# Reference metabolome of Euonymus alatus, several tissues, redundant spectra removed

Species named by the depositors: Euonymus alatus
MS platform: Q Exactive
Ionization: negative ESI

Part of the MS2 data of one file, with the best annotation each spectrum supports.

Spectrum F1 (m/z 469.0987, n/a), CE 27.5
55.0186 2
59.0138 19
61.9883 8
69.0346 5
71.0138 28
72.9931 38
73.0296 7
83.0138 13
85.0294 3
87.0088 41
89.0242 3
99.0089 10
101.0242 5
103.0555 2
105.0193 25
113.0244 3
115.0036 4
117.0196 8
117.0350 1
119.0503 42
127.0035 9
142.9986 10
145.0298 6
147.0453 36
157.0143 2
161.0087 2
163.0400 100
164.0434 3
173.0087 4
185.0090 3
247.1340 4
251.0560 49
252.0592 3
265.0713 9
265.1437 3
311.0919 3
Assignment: Tentative composition C20H21O13-.
Assigned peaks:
- 59.0138 C2H3O2-
- 69.0346 C4H5O-
- 71.0138 C3H3O2-
- 72.9931 C2HO3-
- 73.0296 C3H5O2-
- 83.0138 C4H3O2-
- 87.0088 C3H3O3-
- 99.0089 C4H3O3-
- 101.0242 C4H5O3-
- 105.0193 C3H5O4-
- 117.0196 C4H5O4-
- 119.0503 C8H7O-
- 127.0035 C5H3O4-
- 142.9986 C5H3O5-
- 145.0298 C9H5O2-
- 147.0453 C9H7O2-
- 163.0400 C9H7O3-
- 251.0560 C12H11O6-

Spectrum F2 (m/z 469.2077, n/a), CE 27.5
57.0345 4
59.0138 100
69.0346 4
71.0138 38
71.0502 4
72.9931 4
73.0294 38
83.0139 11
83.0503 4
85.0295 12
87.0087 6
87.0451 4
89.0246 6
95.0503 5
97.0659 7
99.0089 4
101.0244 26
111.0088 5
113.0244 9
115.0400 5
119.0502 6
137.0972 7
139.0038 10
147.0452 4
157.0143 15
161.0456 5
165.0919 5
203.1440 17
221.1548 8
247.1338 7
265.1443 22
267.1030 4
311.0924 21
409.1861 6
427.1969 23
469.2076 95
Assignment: C23H33O10-; most likely C23H34O10 as [M-H]-. No structure assigned.
Assigned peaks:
- 57.0345 C3H5O-
- 59.0138 C2H3O2-
- 69.0346 C4H5O-
- 71.0138 C3H3O2-
- 72.9931 C2HO3-
- 73.0294 C3H5O2-
- 83.0139 C4H3O2-
- 83.0503 C5H7O-
- 85.0295 C4H5O2-
- 87.0087 C3H3O3-
- 87.0451 C4H7O2-
- 89.0246 C3H5O3-
- 95.0503 C6H7O-
- 97.0659 C6H9O-
- 101.0244 C4H5O3-
- 111.0088 C5H3O3-
- 113.0244 C5H5O3-
- 115.0400 C5H7O3-
- 119.0502 C8H7O-
- 137.0972 C9H13O-
- 157.0143 C6H5O5-
- 161.0456 C6H9O5-
- 165.0919 C10H13O2-
- 203.1440 C14H19O-
- 221.1548 C14H21O2-
- 247.1338 C15H19O3-
- 265.1443 C15H21O4-
- 469.2076 C23H33O10- (precursor)

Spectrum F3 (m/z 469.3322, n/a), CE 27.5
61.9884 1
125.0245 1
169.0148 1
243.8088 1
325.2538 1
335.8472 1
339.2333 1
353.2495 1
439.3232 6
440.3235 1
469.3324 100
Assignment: Composition C30H45O4-; not identified further.
Assigned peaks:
- 125.0245 C6H5O3-
- 325.2538 C23H33O-
- 339.2333 C23H31O2-
- 353.2495 C24H33O2-
- 439.3232 C29H43O3- (CH2O lost)
- 469.3324 C30H45O4- (precursor)

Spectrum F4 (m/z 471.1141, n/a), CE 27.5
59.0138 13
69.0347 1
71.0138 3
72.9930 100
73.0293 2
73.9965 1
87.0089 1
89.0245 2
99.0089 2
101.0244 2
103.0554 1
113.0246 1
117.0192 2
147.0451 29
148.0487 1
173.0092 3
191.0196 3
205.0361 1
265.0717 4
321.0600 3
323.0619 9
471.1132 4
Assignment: C20H23O13-; most likely C20H24O13 as [M-H]-. No structure assigned.
Assigned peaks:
- 59.0138 C2H3O2-
- 72.9930 C2HO3-
- 147.0451 C9H7O2-
- 265.0717 C13H13O6-
- 323.0619 C11H15O11-
- 471.1132 C20H23O13- (precursor)

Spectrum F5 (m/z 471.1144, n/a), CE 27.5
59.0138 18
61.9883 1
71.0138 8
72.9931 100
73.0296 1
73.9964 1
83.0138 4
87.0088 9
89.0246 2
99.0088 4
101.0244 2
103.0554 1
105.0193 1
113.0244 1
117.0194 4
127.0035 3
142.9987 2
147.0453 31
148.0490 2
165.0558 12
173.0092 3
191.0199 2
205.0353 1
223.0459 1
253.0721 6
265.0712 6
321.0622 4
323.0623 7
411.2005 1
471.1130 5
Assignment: C20H23O13-; most likely C20H24O13 as [M-H]-. No structure assigned.
Assigned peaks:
- 59.0138 C2H3O2-
- 71.0138 C3H3O2-
- 72.9931 C2HO3-
- 87.0088 C3H3O3-
- 99.0088 C4H3O3-
- 147.0453 C9H7O2-
- 165.0558 C9H9O3-
- 253.0721 C12H13O6-
- 323.0623 C11H15O11-
- 471.1130 C20H23O13- (precursor)

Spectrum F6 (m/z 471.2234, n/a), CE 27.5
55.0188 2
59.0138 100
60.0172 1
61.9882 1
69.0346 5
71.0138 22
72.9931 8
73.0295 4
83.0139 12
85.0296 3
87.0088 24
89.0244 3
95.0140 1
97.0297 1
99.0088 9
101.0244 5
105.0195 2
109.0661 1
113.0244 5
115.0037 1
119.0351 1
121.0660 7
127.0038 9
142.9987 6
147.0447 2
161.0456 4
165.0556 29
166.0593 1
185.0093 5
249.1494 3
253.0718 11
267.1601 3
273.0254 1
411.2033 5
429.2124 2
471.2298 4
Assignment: C23H35O10-; most likely C23H36O10 as [M-H]-. No structure assigned.
Assigned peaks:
- 59.0138 C2H3O2-
- 69.0346 C4H5O-
- 71.0138 C3H3O2-
- 72.9931 C2HO3-
- 73.0295 C3H5O2-
- 83.0139 C4H3O2-
- 87.0088 C3H3O3-
- 99.0088 C4H3O3-
- 101.0244 C4H5O3-
- 113.0244 C5H5O3-
- 121.0660 C8H9O-
- 127.0038 C5H3O4-
- 142.9987 C5H3O5-
- 165.0556 C9H9O3-
- 185.0093 C7H5O6-
- 253.0718 C12H13O6-
- 411.2033 C21H31O8- (C2H4O2 lost)
- 471.2298 C23H35O10- (precursor)

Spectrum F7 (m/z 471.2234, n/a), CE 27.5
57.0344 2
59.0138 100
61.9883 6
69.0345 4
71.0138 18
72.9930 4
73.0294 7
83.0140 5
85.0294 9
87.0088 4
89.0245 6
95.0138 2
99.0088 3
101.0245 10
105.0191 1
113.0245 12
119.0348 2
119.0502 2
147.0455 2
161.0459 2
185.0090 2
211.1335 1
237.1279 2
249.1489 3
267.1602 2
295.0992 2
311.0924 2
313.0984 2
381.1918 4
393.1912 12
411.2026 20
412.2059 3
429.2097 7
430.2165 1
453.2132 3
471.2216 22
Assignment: Composition C23H35O10-; not identified further.
Assigned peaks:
- 59.0138 C2H3O2-
- 69.0345 C4H5O-
- 71.0138 C3H3O2-
- 72.9930 C2HO3-
- 73.0294 C3H5O2-
- 83.0140 C4H3O2-
- 85.0294 C4H5O2-
- 89.0245 C3H5O3-
- 101.0245 C4H5O3-
- 113.0245 C5H5O3-
- 381.1918 C20H29O7- (C3H6O3 lost)
- 411.2026 C21H31O8- (C2H4O2 lost)
- 471.2216 C23H35O10- (precursor)

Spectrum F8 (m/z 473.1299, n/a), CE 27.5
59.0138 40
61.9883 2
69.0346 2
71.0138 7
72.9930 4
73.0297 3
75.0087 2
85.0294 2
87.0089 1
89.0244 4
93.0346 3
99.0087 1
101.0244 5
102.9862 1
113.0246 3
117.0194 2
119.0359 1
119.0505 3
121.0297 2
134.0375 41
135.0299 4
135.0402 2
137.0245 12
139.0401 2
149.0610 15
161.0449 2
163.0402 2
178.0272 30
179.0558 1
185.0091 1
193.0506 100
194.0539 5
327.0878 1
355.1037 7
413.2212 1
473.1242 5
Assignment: C20H25O13-; most likely C20H26O13 as [M-H]-. No structure assigned.
Assigned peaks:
- 59.0138 C2H3O2-
- 71.0138 C3H3O2-
- 72.9930 C2HO3-
- 89.0244 C3H5O3-
- 101.0244 C4H5O3-
- 134.0375 C8H6O2-•
- 137.0245 C7H5O3-
- 149.0610 C9H9O2-
- 178.0272 C9H6O4-•
- 193.0506 C10H9O4-
- 355.1037 C16H19O9-

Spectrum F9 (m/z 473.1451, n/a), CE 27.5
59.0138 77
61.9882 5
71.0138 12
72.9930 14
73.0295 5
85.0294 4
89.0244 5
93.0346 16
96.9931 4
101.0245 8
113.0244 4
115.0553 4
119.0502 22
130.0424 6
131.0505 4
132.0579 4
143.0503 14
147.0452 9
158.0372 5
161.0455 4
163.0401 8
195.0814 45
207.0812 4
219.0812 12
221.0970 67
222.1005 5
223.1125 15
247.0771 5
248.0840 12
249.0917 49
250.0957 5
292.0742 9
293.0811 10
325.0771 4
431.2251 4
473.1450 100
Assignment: C24H25O10-; most likely C24H26O10 as [M-H]-. No structure assigned.
Assigned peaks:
- 59.0138 C2H3O2-
- 71.0138 C3H3O2-
- 72.9930 C2HO3-
- 73.0295 C3H5O2-
- 85.0294 C4H5O2-
- 89.0244 C3H5O3-
- 93.0346 C6H5O-
- 96.9931 C4HO3-
- 101.0245 C4H5O3-
- 113.0244 C5H5O3-
- 115.0553 C9H7-
- 119.0502 C8H7O-
- 131.0505 C9H7O-
- 143.0503 C10H7O-
- 147.0452 C9H7O2-
- 161.0455 C6H9O5-
- 163.0401 C9H7O3-
- 195.0814 C14H11O-
- 207.0812 C15H11O-
- 219.0812 C16H11O-
- 221.0970 C16H13O-
- 247.0771 C17H11O2-
- 248.0840 C17H12O2-•
- 292.0742 C18H12O4-•
- 473.1450 C24H25O10- (precursor)

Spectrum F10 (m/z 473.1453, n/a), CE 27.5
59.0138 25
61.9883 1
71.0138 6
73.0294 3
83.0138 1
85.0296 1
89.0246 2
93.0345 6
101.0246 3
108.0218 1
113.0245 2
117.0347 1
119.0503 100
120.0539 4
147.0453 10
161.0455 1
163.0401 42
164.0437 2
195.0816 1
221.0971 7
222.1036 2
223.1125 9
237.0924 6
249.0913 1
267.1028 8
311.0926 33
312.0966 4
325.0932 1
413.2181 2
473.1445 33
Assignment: C24H25O10-; most likely C24H26O10 as [M-H]-. No structure assigned.
Assigned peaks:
- 59.0138 C2H3O2-
- 71.0138 C3H3O2-
- 93.0345 C6H5O-
- 119.0503 C8H7O-
- 147.0453 C9H7O2-
- 163.0401 C9H7O3-
- 221.0971 C16H13O-
- 237.0924 C16H13O2-
- 267.1028 C17H15O3-
- 311.0926 C18H15O5-
- 473.1445 C24H25O10- (precursor)

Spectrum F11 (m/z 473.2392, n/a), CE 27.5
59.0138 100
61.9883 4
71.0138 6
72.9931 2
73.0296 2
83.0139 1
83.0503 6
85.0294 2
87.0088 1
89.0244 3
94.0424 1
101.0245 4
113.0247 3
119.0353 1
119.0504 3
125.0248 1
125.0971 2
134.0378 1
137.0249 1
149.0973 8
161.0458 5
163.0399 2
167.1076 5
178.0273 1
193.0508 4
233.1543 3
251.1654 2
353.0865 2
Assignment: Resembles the [M-H]- spectrum of Geranyl 6-O-alpha-L-arabinofuranosyl-beta-D-glucopyranoside (CC(C)=CCCC(C)=CCOC1OC(COC2OC(CO)C(O)C2O)C(O)C(O)C1O, m/z 447.2236); the precursor differs by +C2H2. Likely C23H38O10, observed as [M-H]-. Treat the relationship as a lead only.
Assigned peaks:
- 59.0138 C2H3O2-
- 71.0138 C3H3O2-
- 72.9931 C2HO3-
- 73.0296 C3H5O2-
- 83.0139 C4H3O2-
- 83.0503 C5H7O-
- 85.0294 C4H5O2-
- 87.0088 C3H3O3-
- 89.0244 C3H5O3-
- 101.0245 C4H5O3-
- 113.0247 C5H5O3-
- 125.0248 C6H5O3-

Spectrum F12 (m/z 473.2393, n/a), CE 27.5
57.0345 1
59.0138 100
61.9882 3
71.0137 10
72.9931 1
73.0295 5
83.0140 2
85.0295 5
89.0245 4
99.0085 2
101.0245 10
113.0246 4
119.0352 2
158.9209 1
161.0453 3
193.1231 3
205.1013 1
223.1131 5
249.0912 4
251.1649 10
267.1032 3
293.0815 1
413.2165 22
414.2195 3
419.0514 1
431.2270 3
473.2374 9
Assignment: Composition C23H37O10-; not identified further. Likely class: Prenol lipids.
Assigned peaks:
- 59.0138 C2H3O2-
- 71.0137 C3H3O2-
- 73.0295 C3H5O2-
- 85.0295 C4H5O2-
- 89.0245 C3H5O3-
- 101.0245 C4H5O3-
- 223.1131 C16H15O-
- 473.2374 C23H37O10- (precursor)

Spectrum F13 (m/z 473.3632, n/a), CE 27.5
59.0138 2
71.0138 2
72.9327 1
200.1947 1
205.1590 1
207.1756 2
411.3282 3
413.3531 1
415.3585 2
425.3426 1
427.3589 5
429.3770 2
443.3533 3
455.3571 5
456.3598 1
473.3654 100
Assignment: Composition C30H49O4-; not identified further.
Assigned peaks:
- 59.0138 C2H3O2-
- 71.0138 C3H3O2-
- 207.1756 C14H23O-
- 411.3282 C28H43O2- (C2H6O2 lost)
- 415.3585 C28H47O2- (C2H2O2 lost)
- 425.3426 C29H45O2- (CH4O2 lost)
- 427.3589 C29H47O2- (CH2O2 lost)
- 443.3533 C29H47O3- (CH2O lost)
- 473.3654 C30H49O4- (precursor)

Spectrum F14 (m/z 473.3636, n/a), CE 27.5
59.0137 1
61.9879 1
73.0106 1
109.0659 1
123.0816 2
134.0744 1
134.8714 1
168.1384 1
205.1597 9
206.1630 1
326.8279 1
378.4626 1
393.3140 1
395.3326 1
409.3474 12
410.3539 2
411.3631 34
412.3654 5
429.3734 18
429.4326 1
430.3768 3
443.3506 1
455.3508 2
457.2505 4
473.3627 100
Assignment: Composition C30H49O4-; not identified further.
Assigned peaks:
- 123.0816 C8H11O-
- 205.1597 C14H21O-
- 395.3326 C28H43O- (C2H6O3 lost)
- 409.3474 C29H45O- (CH2O2 + H2O lost)
- 411.3631 C29H47O- (CH2O3 lost)
- 473.3627 C30H49O4- (precursor)

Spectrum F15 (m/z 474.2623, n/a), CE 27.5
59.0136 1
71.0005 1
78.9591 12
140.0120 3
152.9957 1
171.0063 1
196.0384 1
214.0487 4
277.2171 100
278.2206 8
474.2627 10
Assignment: [M-H]- of LPE 18:3, C23H42NO7P (rule-based lipid annotation). The chain is known only by its carbons and double bonds.
Assigned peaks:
- 78.9591 O3P-
- 277.2171 C18H29O2-
- 474.2627 C23H41NO7P- (precursor)

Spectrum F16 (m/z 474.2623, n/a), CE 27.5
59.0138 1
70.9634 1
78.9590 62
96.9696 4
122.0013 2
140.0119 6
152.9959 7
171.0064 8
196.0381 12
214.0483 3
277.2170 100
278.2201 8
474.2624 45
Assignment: LPE 18:3, C23H42NO7P, [M-H]-; lysophosphatidylethanolamine by its class-specific fragments.
Assigned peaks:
- 78.9590 O3P-
- 96.9696 H2O4P-
- 140.0119 C2H7NO4P-
- 152.9959 C3H6O5P-
- 171.0064 C3H8O6P-
- 196.0381 C5H11NO5P-
- 474.2624 C23H41NO7P- (precursor)

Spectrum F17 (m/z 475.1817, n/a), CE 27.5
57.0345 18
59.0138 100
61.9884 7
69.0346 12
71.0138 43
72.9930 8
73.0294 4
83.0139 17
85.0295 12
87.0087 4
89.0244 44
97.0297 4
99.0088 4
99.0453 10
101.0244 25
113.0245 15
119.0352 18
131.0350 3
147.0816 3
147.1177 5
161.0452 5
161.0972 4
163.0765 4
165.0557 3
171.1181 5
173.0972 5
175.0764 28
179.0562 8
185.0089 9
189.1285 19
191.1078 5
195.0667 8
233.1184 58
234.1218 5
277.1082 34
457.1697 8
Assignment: C21H31O12-; most likely C21H32O12 as [M-H]-. No structure assigned.
Assigned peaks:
- 57.0345 C3H5O-
- 59.0138 C2H3O2-
- 69.0346 C4H5O-
- 71.0138 C3H3O2-
- 72.9930 C2HO3-
- 83.0139 C4H3O2-
- 85.0295 C4H5O2-
- 87.0087 C3H3O3-
- 89.0244 C3H5O3-
- 97.0297 C5H5O2-
- 99.0088 C4H3O3-
- 99.0453 C5H7O2-
- 101.0244 C4H5O3-
- 113.0245 C5H5O3-
- 119.0352 C4H7O4-
- 147.1177 C11H15-
- 161.0452 C6H9O5-
- 161.0972 C11H13O-
- 163.0765 C10H11O2-
- 171.1181 C13H15-
- 173.0972 C12H13O-
- 175.0764 C11H11O2-
- 179.0562 C6H11O6-
- 185.0089 C7H5O6-
- 189.1285 C13H17O-
- 191.1078 C12H15O2-
- 195.0667 C10H11O4-
- 233.1184 C14H17O3-
- 277.1082 C15H17O5-

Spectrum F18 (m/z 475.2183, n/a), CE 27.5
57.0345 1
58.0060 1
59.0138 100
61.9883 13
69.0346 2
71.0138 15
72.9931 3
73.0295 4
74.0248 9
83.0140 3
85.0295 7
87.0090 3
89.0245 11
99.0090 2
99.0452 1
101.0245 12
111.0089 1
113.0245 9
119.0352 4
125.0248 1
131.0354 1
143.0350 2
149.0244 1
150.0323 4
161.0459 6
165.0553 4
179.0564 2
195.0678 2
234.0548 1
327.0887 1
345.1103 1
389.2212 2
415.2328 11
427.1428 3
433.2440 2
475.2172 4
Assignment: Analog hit: Geranyl 6-O-alpha-L-arabinofuranosyl-beta-D-glucopyranoside | CC(C)=CCCC(C)=CCOC1OC(COC2OC(CO)C(O)C2O)C(O)C(O)C1O | [M-H]- | delta +27.9949 | +CO. So [M-H]- of C22H36O11. The scaffold is a hypothesis.
Assigned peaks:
- 57.0345 C3H5O-
- 59.0138 C2H3O2-
- 69.0346 C4H5O-
- 71.0138 C3H3O2-
- 72.9931 C2HO3-
- 73.0295 C3H5O2-
- 83.0140 C4H3O2-
- 85.0295 C4H5O2-
- 87.0090 C3H3O3-
- 89.0245 C3H5O3-
- 99.0090 C4H3O3-
- 101.0245 C4H5O3-
- 111.0089 C5H3O3-
- 113.0245 C5H5O3-
- 125.0248 C6H5O3-
- 131.0354 C5H7O4-
- 475.2172 C22H35O11- (precursor)
